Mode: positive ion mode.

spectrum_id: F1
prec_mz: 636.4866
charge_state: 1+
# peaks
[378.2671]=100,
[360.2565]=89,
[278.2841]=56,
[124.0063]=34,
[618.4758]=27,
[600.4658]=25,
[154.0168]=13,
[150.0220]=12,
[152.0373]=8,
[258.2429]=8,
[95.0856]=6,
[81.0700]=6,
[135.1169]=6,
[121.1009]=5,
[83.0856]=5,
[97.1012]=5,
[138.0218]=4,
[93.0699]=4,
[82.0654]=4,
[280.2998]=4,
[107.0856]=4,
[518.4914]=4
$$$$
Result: Likely formula C34H69NO7S ([M+H]+, ion C34H70NO7S+). Elutes at 575 s.
Peak formulas, by exact mass: m/z 618.4758 C34H68NO6S+ (loss of H2O); m/z 600.4658 C34H66NO5S+ (loss of 2 H2O); m/z 378.2671 C19H40NO4S+; m/z 360.2565 C19H38NO3S+; m/z 278.2841 C19H36N+; m/z 258.2429 C15H32NO2+; m/z 154.0168 C3H8NO4S+; m/z 152.0373 C4H10NO3S+; m/z 150.0220 C4H8NO3S+; m/z 138.0218 C3H8NO3S+; m/z 135.1169 C10H15+; m/z 124.0063 C2H6NO3S+; m/z 121.1009 C9H13+; m/z 97.1012 C7H13+; m/z 95.0856 C7H11+; m/z 93.0699 C7H9+; m/z 83.0856 C6H11+; m/z 81.0700 C6H9+

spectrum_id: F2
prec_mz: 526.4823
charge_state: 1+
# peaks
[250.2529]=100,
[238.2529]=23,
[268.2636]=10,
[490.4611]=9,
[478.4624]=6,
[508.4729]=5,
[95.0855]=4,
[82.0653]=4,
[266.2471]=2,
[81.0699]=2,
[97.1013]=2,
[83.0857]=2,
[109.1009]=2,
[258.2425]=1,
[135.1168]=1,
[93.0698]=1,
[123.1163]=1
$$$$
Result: The ion is C32H64NO4+. Elutes at 600 s.
Peak formulas, by exact mass: m/z 508.4729 C32H62NO3+ (loss of H2O); m/z 490.4611 C32H60NO2+ (loss of 2 H2O); m/z 478.4624 C31H60NO2+ (loss of CH4O2); m/z 268.2636 C17H34NO+; m/z 250.2529 C17H32N+; m/z 238.2529 C16H32N+; m/z 95.0855 C7H11+

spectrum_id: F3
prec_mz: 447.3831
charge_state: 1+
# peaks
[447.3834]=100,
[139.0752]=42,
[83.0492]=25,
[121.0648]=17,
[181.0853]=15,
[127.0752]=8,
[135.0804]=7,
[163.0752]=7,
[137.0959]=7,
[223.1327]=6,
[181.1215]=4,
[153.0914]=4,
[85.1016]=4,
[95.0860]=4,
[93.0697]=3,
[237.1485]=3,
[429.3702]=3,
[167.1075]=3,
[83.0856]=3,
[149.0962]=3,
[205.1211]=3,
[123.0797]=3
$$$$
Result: The ion is C29H51O3+. Elutes at 599 s.
Peak formulas, by exact mass: m/z 447.3834 precursor; m/z 237.1485 C14H21O3+; m/z 223.1327 C13H19O3+; m/z 181.1215 C11H17O2+; m/z 181.0853 C10H13O3+; m/z 167.1075 C10H15O2+; m/z 163.0752 C10H11O2+; m/z 153.0914 C9H13O2+; m/z 149.0962 C10H13O+; m/z 139.0752 C8H11O2+; m/z 137.0959 C9H13O+; m/z 135.0804 C9H11O+; m/z 127.0752 C7H11O2+; m/z 123.0797 C8H11O+; m/z 121.0648 C8H9O+; m/z 95.0860 C7H11+; m/z 93.0697 C7H9+; m/z 85.1016 C6H13+; m/z 83.0856 C6H11+; m/z 83.0492 C5H7O+

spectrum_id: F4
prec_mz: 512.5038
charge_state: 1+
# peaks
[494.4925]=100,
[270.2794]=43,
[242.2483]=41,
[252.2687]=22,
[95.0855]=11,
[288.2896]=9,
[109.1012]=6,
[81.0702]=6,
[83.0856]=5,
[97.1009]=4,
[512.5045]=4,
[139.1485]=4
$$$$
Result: Likely formula C32H65NO3 ([M+H]+, ion C32H66NO3+). Likely class: Sphingolipids. Elutes at 649 s.
Peak formulas, by exact mass: m/z 512.5045 precursor; m/z 494.4925 C32H64NO2+ (loss of H2O); m/z 288.2896 C17H38NO2+; m/z 270.2794 C17H36NO+; m/z 252.2687 C17H34N+; m/z 242.2483 C15H32NO+; m/z 139.1485 C10H19+; m/z 109.1012 C8H13+; m/z 97.1009 C7H13+; m/z 95.0855 C7H11+; m/z 83.0856 C6H11+; m/z 81.0702 C6H9+

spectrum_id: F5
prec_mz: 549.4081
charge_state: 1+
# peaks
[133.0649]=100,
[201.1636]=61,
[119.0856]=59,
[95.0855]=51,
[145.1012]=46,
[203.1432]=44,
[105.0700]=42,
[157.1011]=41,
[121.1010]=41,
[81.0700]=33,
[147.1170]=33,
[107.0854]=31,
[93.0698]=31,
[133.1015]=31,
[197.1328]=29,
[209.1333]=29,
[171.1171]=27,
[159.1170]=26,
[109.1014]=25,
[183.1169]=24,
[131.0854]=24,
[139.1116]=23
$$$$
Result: Likely formula C40H52O ([M+H]+, ion C40H53O+). Likely class: Prenol lipids. Elutes at 614 s.
Peak formulas, by exact mass: m/z 209.1333 C16H17+; m/z 203.1432 C14H19O+; m/z 201.1636 C15H21+; m/z 197.1328 C15H17+; m/z 183.1169 C14H15+; m/z 171.1171 C13H15+; m/z 159.1170 C12H15+; m/z 157.1011 C12H13+; m/z 147.1170 C11H15+; m/z 145.1012 C11H13+; m/z 139.1116 C9H15O+; m/z 133.1015 C10H13+; m/z 133.0649 C9H9O+; m/z 131.0854 C10H11+; m/z 121.1010 C9H13+; m/z 119.0856 C9H11+; m/z 109.1014 C8H13+; m/z 107.0854 C8H11+; m/z 105.0700 C8H9+; m/z 95.0855 C7H11+; m/z 93.0698 C7H9+; m/z 81.0700 C6H9+

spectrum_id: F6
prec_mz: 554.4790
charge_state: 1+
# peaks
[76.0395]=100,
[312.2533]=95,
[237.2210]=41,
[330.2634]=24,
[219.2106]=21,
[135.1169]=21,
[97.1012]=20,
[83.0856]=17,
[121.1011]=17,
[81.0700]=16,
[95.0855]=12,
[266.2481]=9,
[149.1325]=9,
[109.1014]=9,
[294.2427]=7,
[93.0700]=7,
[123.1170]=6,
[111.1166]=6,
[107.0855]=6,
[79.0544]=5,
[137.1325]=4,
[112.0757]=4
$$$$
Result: The ion is C33H64NO5+. Likely class: Carboxylic acids and derivatives. Elutes at 661 s.
Peak formulas, by exact mass: m/z 330.2634 C18H36NO4+; m/z 312.2533 C18H34NO3+; m/z 294.2427 C18H32NO2+; m/z 266.2481 C17H32NO+; m/z 237.2210 C16H29O+; m/z 219.2106 C16H27+; m/z 149.1325 C11H17+; m/z 137.1325 C10H17+; m/z 135.1169 C10H15+; m/z 123.1170 C9H15+; m/z 121.1011 C9H13+; m/z 111.1166 C8H15+; m/z 109.1014 C8H13+; m/z 107.0855 C8H11+; m/z 97.1012 C7H13+; m/z 95.0855 C7H11+; m/z 93.0700 C7H9+; m/z 83.0856 C6H11+; m/z 81.0700 C6H9+; m/z 79.0544 C6H7+; m/z 76.0395 C2H6NO2+

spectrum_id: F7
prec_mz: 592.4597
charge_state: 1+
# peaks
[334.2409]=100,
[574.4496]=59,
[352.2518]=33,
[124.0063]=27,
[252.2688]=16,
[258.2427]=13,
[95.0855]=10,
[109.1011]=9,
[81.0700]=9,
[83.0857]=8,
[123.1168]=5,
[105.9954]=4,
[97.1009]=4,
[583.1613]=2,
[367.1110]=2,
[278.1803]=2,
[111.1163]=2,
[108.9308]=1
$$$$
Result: Likely formula C32H65NO6S ([M+H]+, ion C32H66NO6S+). Elutes at 591 s.
Ranked candidates for C32H65NO6S [M+H]+: CC(C)CCCCCCCCCCCC(O)C(CS(=O)(=O)O)NC(=O)C(O)CCCCCCCCCCC(C)C: 12%; CCCCCCCCCCCCCCC(O)C(CS(=O)(=O)O)NC(=O)C(O)CCCCCCCCCCCCC: 3%; other: 85%
Peak formulas, by exact mass: m/z 574.4496 C32H64NO5S+ (loss of H2O); m/z 352.2518 C17H38NO4S+; m/z 334.2409 C17H36NO3S+; m/z 258.2427 C15H32NO2+; m/z 252.2688 C17H34N+; m/z 124.0063 C2H6NO3S+; m/z 123.1168 C9H15+; m/z 109.1011 C8H13+; m/z 95.0855 C7H11+; m/z 83.0857 C6H11+; m/z 81.0700 C6H9+

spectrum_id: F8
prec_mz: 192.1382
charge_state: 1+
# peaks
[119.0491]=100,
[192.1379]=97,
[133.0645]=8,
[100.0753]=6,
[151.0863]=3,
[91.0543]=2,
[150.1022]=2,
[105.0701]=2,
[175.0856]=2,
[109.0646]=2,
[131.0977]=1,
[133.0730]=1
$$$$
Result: The ion is C12H18NO+. Likely class: Benzene and substituted derivatives. Elutes at 589 s.
Peak formulas, by exact mass: m/z 192.1379 precursor; m/z 133.0645 C9H9O+ (loss of C3H9N); m/z 119.0491 C8H7O+ (loss of C4H11N); m/z 100.0753 C5H10NO+ (loss of C7H8)

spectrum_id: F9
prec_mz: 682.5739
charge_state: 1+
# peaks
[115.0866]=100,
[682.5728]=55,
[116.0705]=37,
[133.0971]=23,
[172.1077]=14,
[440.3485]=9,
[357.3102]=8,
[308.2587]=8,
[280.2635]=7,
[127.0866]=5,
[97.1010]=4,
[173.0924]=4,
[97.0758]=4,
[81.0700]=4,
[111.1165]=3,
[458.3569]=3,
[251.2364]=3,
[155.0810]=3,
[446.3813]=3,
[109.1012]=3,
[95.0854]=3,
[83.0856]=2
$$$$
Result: Likely formula C39H75N3O6 ([M+H]+, ion C39H76N3O6+). Likely class: Carboxylic acids and derivatives. Elutes at 614 s.
Ranked candidates for C39H75N3O6 [M+H]+: CC(C)CCCCCCCCCCCC(=O)OC(CCCCCCCCCCCC(C)C)CC(=O)NCC(=O)NC(CCCN)C(=O)O (in silico): 21%; other: 79%
Peak formulas, by exact mass: m/z 682.5728 precursor; m/z 440.3485 C24H46N3O4+; m/z 357.3102 C20H41N2O3+; m/z 308.2587 C19H34NO2+; m/z 280.2635 C18H34NO+; m/z 172.1077 C7H14N3O2+; m/z 133.0971 C5H13N2O2+; m/z 127.0866 C6H11N2O+; m/z 116.0705 C5H10NO2+; m/z 115.0866 C5H11N2O+

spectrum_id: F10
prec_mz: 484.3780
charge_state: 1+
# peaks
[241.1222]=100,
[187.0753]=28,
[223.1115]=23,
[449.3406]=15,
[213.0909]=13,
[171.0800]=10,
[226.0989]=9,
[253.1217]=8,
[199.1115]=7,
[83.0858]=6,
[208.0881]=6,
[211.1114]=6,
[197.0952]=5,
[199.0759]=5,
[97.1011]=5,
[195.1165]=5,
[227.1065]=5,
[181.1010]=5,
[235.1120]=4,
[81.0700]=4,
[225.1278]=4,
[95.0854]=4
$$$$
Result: The ion is C31H50NO3+. Likely class: Prenol lipids. Elutes at 589 s.
Peak formulas, by exact mass: m/z 449.3406 C31H45O2+ (loss of H2O + NH3); m/z 253.1217 C17H17O2+; m/z 241.1222 C16H17O2+; m/z 235.1120 C17H15O+; m/z 227.1065 C15H15O2+; m/z 223.1115 C16H15O+; m/z 213.0909 C14H13O2+; m/z 211.1114 C15H15O+; m/z 199.1115 C14H15O+; m/z 199.0759 C13H11O2+; m/z 197.0952 C14H13O+; m/z 195.1165 C15H15+; m/z 187.0753 C12H11O2+; m/z 181.1010 C14H13+; m/z 171.0800 C12H11O+; m/z 97.1011 C7H13+; m/z 83.0858 C6H11+; m/z 81.0700 C6H9+

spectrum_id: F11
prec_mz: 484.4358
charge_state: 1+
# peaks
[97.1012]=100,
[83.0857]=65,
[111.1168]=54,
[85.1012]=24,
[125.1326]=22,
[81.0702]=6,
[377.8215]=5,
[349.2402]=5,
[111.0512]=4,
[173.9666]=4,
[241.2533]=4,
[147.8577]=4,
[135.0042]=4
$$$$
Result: Best ion formula, uncertain: C29H58NO4+. Elutes at 643 s.
Peak formulas, by exact mass: m/z 241.2533 C16H33O+; m/z 125.1326 C9H17+; m/z 111.1168 C8H15+; m/z 97.1012 C7H13+; m/z 85.1012 C6H13+; m/z 83.0857 C6H11+; m/z 81.0702 C6H9+

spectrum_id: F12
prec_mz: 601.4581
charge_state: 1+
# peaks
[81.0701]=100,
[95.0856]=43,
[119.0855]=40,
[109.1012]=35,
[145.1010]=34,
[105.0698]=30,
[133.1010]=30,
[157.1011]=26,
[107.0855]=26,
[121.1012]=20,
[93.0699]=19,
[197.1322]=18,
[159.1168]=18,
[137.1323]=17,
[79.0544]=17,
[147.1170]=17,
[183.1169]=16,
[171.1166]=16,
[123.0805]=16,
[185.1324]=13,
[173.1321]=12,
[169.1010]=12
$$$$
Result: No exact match. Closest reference: Antheraxanthin, CC(C=CC=C(C)C=CC1=C(C)CC(O)CC1(C)C)=CC=CC=C(C)C=CC=C(C)C=CC12OC1(C)CC(O)CC2(C)C ([M+H]+ 585.4302), shifted by +16.0313 (+CH4). That gives C41H60O3 ([M+H]+). The scaffold is a hypothesis. Elutes at 603 s.
Peak formulas, by exact mass: m/z 197.1322 C15H17+; m/z 185.1324 C14H17+; m/z 183.1169 C14H15+; m/z 173.1321 C13H17+; m/z 171.1166 C13H15+; m/z 169.1010 C13H13+; m/z 159.1168 C12H15+; m/z 157.1011 C12H13+; m/z 147.1170 C11H15+; m/z 145.1010 C11H13+; m/z 137.1323 C10H17+; m/z 133.1010 C10H13+; m/z 123.0805 C8H11O+; m/z 121.1012 C9H13+; m/z 119.0855 C9H11+; m/z 109.1012 C8H13+; m/z 107.0855 C8H11+; m/z 105.0698 C8H9+; m/z 95.0856 C7H11+; m/z 93.0699 C7H9+

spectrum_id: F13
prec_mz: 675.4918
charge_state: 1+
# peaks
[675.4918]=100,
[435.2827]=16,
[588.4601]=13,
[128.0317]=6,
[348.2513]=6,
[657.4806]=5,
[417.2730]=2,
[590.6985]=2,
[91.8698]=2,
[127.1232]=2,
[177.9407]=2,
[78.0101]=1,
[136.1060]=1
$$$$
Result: Likely formula C37H68N2O7 ([M+Na]+, ion C37H68N2NaO7+). Likely class: Carboxylic acids and derivatives. Elutes at 625 s.
Ranked candidates for C37H68N2O7 [M+Na]+: CC(C)CCCCCCCC=CCCC(=O)OC(CCCCCCCCCCCC(C)C)CC(=O)NCC(=O)NC(CO)C(=O)O: 48%; CCCCCC=CCCCCCCCC(=O)OC(CCCCCCCC)CCCCCCCC(=O)NCC(=O)NC(CO)C(=O)O: 12%; other: 40%
Peak formulas, by exact mass: m/z 675.4918 precursor; m/z 657.4806 C37H66N2NaO6+ (loss of H2O); m/z 435.2827 C22H40N2NaO5+; m/z 417.2730 C22H38N2NaO4+; m/z 348.2513 C19H35NNaO3+; m/z 128.0317 C3H7NNaO3+; m/z 127.1232 C7H15N2+

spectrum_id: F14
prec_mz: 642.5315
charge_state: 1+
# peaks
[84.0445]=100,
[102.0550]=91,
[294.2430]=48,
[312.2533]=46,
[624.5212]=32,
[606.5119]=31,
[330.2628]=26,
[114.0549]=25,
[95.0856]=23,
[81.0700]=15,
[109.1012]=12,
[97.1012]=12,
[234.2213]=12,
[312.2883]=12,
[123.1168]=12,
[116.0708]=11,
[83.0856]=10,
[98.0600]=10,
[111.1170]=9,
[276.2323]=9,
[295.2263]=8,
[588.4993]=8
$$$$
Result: The ion is C37H72NO7+. Elutes at 590 s.
Peak formulas, by exact mass: m/z 624.5212 C37H70NO6+ (loss of H2O); m/z 606.5119 C37H68NO5+ (loss of 2 H2O); m/z 588.4993 C37H66NO4+ (loss of 3 H2O); m/z 330.2628 C18H36NO4+; m/z 312.2883 C19H38NO2+; m/z 312.2533 C18H34NO3+; m/z 295.2263 C18H31O3+; m/z 294.2430 C18H32NO2+; m/z 276.2323 C18H30NO+; m/z 234.2213 C16H28N+; m/z 123.1168 C9H15+; m/z 116.0708 C5H10NO2+; m/z 114.0549 C5H8NO2+; m/z 111.1170 C8H15+; m/z 109.1012 C8H13+; m/z 102.0550 C4H8NO2+; m/z 98.0600 C5H8NO+; m/z 97.1012 C7H13+; m/z 95.0856 C7H11+; m/z 84.0445 C4H6NO+; m/z 83.0856 C6H11+; m/z 81.0700 C6H9+

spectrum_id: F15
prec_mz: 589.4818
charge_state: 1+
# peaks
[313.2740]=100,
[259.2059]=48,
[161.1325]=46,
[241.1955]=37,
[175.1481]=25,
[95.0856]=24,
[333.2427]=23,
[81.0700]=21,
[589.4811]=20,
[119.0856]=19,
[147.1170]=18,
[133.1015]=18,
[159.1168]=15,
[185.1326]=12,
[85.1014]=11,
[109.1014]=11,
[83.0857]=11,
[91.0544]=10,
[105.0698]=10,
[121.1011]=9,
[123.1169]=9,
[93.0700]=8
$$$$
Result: Likely formula C37H64O5 ([M+H]+, ion C37H65O5+). Likely class: Glycerolipids. Elutes at 620 s.
Peak formulas, by exact mass: m/z 589.4811 precursor; m/z 333.2427 C21H33O3+; m/z 313.2740 C19H37O3+; m/z 259.2059 C18H27O+; m/z 241.1955 C18H25+; m/z 185.1326 C14H17+; m/z 175.1481 C13H19+; m/z 161.1325 C12H17+; m/z 159.1168 C12H15+; m/z 147.1170 C11H15+; m/z 133.1015 C10H13+; m/z 123.1169 C9H15+; m/z 121.1011 C9H13+; m/z 119.0856 C9H11+; m/z 109.1014 C8H13+; m/z 105.0698 C8H9+; m/z 95.0856 C7H11+; m/z 93.0700 C7H9+; m/z 91.0544 C7H7+; m/z 85.1014 C6H13+; m/z 83.0857 C6H11+; m/z 81.0700 C6H9+

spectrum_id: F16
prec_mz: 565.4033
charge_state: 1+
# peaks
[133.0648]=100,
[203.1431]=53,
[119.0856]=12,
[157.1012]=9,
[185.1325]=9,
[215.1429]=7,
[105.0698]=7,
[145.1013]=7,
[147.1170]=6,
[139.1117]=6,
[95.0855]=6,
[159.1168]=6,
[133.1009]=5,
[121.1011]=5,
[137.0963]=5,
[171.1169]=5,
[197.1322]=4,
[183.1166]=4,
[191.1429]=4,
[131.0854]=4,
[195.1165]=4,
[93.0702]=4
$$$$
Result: Putatively Canthaxanthin (Euglenanone) (C40H52O2, [M+H]+): CC(C=CC=C(C)C=CC1=C(C)C(=O)CCC1(C)C)=CC=CC=C(C)C=CC=C(C)C=CC1=C(C)C(=O)CCC1(C)C. Compound class: Lipids and lipid-like molecules > Prenol lipids. Elutes at 609 s.
Peak formulas, by exact mass: m/z 215.1429 C15H19O+; m/z 203.1431 C14H19O+; m/z 197.1322 C15H17+; m/z 195.1165 C15H15+; m/z 191.1429 C13H19O+; m/z 185.1325 C14H17+; m/z 183.1166 C14H15+; m/z 171.1169 C13H15+; m/z 159.1168 C12H15+; m/z 157.1012 C12H13+; m/z 147.1170 C11H15+; m/z 145.1013 C11H13+; m/z 139.1117 C9H15O+; m/z 137.0963 C9H13O+; m/z 133.1009 C10H13+; m/z 133.0648 C9H9O+; m/z 131.0854 C10H11+; m/z 121.1011 C9H13+; m/z 119.0856 C9H11+; m/z 105.0698 C8H9+; m/z 95.0855 C7H11+; m/z 93.0702 C7H9+

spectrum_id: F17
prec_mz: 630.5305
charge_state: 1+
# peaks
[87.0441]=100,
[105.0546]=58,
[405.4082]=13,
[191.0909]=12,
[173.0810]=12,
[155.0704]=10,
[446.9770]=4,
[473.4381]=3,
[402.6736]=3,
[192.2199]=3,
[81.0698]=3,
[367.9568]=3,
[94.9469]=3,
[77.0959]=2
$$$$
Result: The ion is best explained as C36H72NO7+. Elutes at 640 s.
Peak formulas, by exact mass: m/z 405.4082 C28H53O+; m/z 191.0909 C8H15O5+; m/z 173.0810 C8H13O4+; m/z 155.0704 C8H11O3+; m/z 105.0546 C4H9O3+; m/z 87.0441 C4H7O2+

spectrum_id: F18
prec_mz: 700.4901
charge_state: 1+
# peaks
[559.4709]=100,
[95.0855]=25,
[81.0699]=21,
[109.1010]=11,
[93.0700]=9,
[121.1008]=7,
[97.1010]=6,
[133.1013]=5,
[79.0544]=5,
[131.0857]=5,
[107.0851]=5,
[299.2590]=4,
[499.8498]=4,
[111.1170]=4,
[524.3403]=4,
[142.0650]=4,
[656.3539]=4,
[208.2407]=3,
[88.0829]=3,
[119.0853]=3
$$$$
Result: Level 3: PE 33:3 | C38H70NO8P | [M+H]+. Elutes at 583 s.
Peak formulas, by exact mass: m/z 559.4709 C36H63O4+; m/z 299.2590 C18H35O3+; m/z 133.1013 C10H13+; m/z 131.0857 C10H11+; m/z 121.1008 C9H13+; m/z 111.1170 C8H15+; m/z 109.1010 C8H13+; m/z 107.0851 C8H11+; m/z 97.1010 C7H13+; m/z 95.0855 C7H11+; m/z 93.0700 C7H9+; m/z 81.0699 C6H9+; m/z 79.0544 C6H7+

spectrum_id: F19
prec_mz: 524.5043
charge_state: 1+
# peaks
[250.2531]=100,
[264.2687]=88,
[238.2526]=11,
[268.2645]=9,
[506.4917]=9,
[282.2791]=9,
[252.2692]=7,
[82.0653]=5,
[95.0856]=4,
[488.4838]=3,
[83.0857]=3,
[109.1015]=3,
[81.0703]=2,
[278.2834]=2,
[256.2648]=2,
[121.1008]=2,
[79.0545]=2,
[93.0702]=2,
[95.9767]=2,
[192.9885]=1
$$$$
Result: Cer 33:1;O2, C33H65NO3, [M+H]+; ceramide by its class-specific fragments. Elutes at 659 s.
Peak formulas, by exact mass: m/z 506.4917 C33H64NO2+ (loss of H2O); m/z 282.2791 C18H36NO+; m/z 268.2645 C17H34NO+; m/z 264.2687 C18H34N+; m/z 252.2692 C17H34N+; m/z 250.2531 C17H32N+; m/z 238.2526 C16H32N+; m/z 95.0856 C7H11+; m/z 82.0653 C5H8N+

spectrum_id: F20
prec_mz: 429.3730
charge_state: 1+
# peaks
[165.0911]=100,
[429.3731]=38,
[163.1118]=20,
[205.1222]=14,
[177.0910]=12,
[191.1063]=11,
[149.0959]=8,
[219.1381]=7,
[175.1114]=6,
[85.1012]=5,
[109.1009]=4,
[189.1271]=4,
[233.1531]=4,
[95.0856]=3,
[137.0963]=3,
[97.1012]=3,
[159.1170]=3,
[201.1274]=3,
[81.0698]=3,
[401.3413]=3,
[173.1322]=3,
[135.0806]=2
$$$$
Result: The ion is C29H49O2+. Likely class: Prenol lipids. Elutes at 618 s.
Peak formulas, by exact mass: m/z 429.3731 precursor; m/z 219.1381 C14H19O2+; m/z 205.1222 C13H17O2+; m/z 191.1063 C12H15O2+; m/z 177.0910 C11H13O2+; m/z 175.1114 C12H15O+; m/z 165.0911 C10H13O2+; m/z 163.1118 C11H15O+; m/z 149.0959 C10H13O+; m/z 109.1009 C8H13+; m/z 85.1012 C6H13+

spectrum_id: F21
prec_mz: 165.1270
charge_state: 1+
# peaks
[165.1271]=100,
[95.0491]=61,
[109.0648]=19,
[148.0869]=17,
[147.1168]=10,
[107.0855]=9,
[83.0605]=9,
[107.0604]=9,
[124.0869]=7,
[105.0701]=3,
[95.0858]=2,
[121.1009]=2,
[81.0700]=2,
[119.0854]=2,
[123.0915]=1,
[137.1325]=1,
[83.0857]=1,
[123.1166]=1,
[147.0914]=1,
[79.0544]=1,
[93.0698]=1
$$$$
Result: The ion is C11H17O+. Elutes at 631 s.
Peak formulas, by exact mass: m/z 165.1271 precursor; m/z 147.1168 C11H15+ (loss of H2O); m/z 109.0648 C7H9O+ (loss of C4H8); m/z 107.0855 C8H11+ (loss of C3H6O); m/z 105.0701 C8H9+ (loss of C3H8O); m/z 95.0491 C6H7O+ (loss of C5H10)

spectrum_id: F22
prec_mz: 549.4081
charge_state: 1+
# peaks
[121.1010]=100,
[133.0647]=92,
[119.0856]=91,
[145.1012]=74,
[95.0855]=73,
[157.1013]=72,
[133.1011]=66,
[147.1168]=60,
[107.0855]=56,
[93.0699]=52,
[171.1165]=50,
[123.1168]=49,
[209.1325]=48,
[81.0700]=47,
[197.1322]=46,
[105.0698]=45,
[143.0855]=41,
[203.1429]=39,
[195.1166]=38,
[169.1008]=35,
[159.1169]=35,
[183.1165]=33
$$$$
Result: Best ion formula, uncertain: C40H53O+. Likely class: Prenol lipids. Elutes at 581 s.
Peak formulas, by exact mass: m/z 209.1325 C16H17+; m/z 203.1429 C14H19O+; m/z 197.1322 C15H17+; m/z 195.1166 C15H15+; m/z 183.1165 C14H15+; m/z 171.1165 C13H15+; m/z 169.1008 C13H13+; m/z 159.1169 C12H15+; m/z 157.1013 C12H13+; m/z 147.1168 C11H15+; m/z 145.1012 C11H13+; m/z 143.0855 C11H11+; m/z 133.1011 C10H13+; m/z 133.0647 C9H9O+; m/z 123.1168 C9H15+; m/z 121.1010 C9H13+; m/z 119.0856 C9H11+; m/z 107.0855 C8H11+; m/z 105.0698 C8H9+; m/z 95.0855 C7H11+; m/z 93.0699 C7H9+; m/z 81.0700 C6H9+

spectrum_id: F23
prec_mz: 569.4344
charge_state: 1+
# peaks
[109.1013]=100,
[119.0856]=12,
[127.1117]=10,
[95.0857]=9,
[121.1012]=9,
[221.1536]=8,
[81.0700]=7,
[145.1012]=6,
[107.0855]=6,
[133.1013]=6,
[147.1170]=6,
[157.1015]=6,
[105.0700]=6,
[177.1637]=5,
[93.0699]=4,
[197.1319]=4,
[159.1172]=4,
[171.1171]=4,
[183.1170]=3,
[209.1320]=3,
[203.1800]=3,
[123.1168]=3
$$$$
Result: The ion is C40H57O2+. Likely class: Prenol lipids. Elutes at 638 s.
Peak formulas, by exact mass: m/z 221.1536 C14H21O2+; m/z 177.1637 C13H21+; m/z 157.1015 C12H13+; m/z 147.1170 C11H15+; m/z 145.1012 C11H13+; m/z 133.1013 C10H13+; m/z 127.1117 C8H15O+; m/z 121.1012 C9H13+; m/z 119.0856 C9H11+; m/z 109.1013 C8H13+; m/z 107.0855 C8H11+; m/z 105.0700 C8H9+; m/z 95.0857 C7H11+; m/z 93.0699 C7H9+; m/z 81.0700 C6H9+

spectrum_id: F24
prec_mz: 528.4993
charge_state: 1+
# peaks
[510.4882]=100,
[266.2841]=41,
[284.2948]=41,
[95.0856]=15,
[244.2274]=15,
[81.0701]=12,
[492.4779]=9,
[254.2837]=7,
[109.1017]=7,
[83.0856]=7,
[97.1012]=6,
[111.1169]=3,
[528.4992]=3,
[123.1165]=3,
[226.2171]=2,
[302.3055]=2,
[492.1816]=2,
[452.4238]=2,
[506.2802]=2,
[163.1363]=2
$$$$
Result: Likely formula C32H65NO4 ([M+H]+, ion C32H66NO4+). Elutes at 617 s.
Peak formulas, by exact mass: m/z 528.4992 precursor; m/z 510.4882 C32H64NO3+ (loss of H2O); m/z 492.4779 C32H62NO2+ (loss of 2 H2O); m/z 284.2948 C18H38NO+; m/z 266.2841 C18H36N+; m/z 254.2837 C17H36N+; m/z 244.2274 C14H30NO2+; m/z 109.1017 C8H13+; m/z 97.1012 C7H13+; m/z 95.0856 C7H11+; m/z 83.0856 C6H11+; m/z 81.0701 C6H9+

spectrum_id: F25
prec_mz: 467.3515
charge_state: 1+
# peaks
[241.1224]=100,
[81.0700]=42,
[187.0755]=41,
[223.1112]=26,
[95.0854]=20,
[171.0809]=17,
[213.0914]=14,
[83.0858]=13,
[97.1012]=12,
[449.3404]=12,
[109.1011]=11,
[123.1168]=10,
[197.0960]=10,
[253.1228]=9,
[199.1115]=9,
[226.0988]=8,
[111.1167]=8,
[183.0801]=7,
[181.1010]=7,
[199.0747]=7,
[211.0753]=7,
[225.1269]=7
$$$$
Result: The ion is C31H47O3+. Likely class: Prenol lipids. Elutes at 589 s.
Peak formulas, by exact mass: m/z 449.3404 C31H45O2+ (loss of H2O); m/z 253.1228 C17H17O2+; m/z 241.1224 C16H17O2+; m/z 225.1269 C16H17O+; m/z 223.1112 C16H15O+; m/z 213.0914 C14H13O2+; m/z 211.0753 C14H11O2+; m/z 199.1115 C14H15O+; m/z 199.0747 C13H11O2+; m/z 197.0960 C14H13O+; m/z 187.0755 C12H11O2+; m/z 183.0801 C13H11O+; m/z 181.1010 C14H13+; m/z 171.0809 C12H11O+; m/z 123.1168 C9H15+; m/z 111.1167 C8H15+; m/z 109.1011 C8H13+; m/z 97.1012 C7H13+; m/z 95.0854 C7H11+; m/z 83.0858 C6H11+; m/z 81.0700 C6H9+

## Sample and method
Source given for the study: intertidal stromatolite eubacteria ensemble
Mass spectrometer: Q Exactive
Preparation in this study: Dried or wet substrate cores extracted with 100% methanol; reverse-phase C18 LC-MS/MS on Q Exactive, positive ESI.
Extract: methanol (100%)
Core depth: top
Material: stromatolite substrate core
Setting: Lower of pool
Method: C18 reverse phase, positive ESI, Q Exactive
Time: day 1
Study: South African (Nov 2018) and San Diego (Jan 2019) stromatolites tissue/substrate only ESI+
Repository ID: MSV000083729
